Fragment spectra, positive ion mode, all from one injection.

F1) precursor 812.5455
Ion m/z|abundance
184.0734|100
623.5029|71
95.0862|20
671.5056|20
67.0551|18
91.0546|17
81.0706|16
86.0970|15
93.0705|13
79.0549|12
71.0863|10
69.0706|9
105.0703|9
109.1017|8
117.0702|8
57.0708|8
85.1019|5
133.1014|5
Ion formula C44H79NO10P+; adduct and structure open. Likely class: Glycerophospholipids. RT = 993 s.
Annotated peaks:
- 671.5056 C38H72O7P+
- 623.5029 C34H72O7P+
- 133.1014 C10H13+
- 117.0702 C9H9+
- 109.1017 C8H13+
- 105.0703 C8H9+
- 95.0862 C7H11+
- 93.0705 C7H9+
- 91.0546 C7H7+
- 85.1019 C6H13+
- 81.0706 C6H9+
- 79.0549 C6H7+
- 71.0863 C5H11+
- 69.0706 C5H9+
- 67.0551 C5H7+
- 57.0708 C4H9+

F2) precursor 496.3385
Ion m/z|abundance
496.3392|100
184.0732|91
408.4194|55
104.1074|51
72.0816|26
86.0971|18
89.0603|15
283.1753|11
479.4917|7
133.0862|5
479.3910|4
LPC 16:0, C24H50NO7P, [M+H]+; lysophosphatidylcholine by its class-specific fragments. RT = 995 s.
Annotated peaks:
- 496.3392 C24H51NO7P+ (precursor)
- 104.1074 C5H14NO+
- 86.0971 C5H12N+
- 72.0816 C4H10N+

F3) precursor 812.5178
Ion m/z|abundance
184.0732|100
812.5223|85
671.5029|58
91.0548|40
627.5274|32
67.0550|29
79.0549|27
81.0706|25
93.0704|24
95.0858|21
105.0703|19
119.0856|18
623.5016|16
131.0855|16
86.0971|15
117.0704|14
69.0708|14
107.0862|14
Ion formula C47H75NO8P+; adduct and structure open. RT = 995 s.
Annotated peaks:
- 812.5223 C47H75NO8P+ (precursor)
- 131.0855 C10H11+
- 119.0856 C9H11+
- 117.0704 C9H9+
- 107.0862 C8H11+
- 105.0703 C8H9+
- 95.0858 C7H11+
- 93.0704 C7H9+
- 91.0548 C7H7+
- 86.0971 C5H12N+
- 81.0706 C6H9+
- 79.0549 C6H7+
- 69.0708 C5H9+
- 67.0550 C5H7+

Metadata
Species: Mus musculus
Mass spectrometer: Q Exactive
Preparation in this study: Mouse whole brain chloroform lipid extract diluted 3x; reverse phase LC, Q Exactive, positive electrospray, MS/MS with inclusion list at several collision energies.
Extract: chloroform lipid extract, 3x diluted
Genotype: wild type
Method: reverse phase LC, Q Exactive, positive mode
Material: whole brain
Data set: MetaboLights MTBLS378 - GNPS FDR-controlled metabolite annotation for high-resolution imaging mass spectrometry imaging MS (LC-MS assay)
Keywords: GNPS Metabolomics MetaboLights
Repository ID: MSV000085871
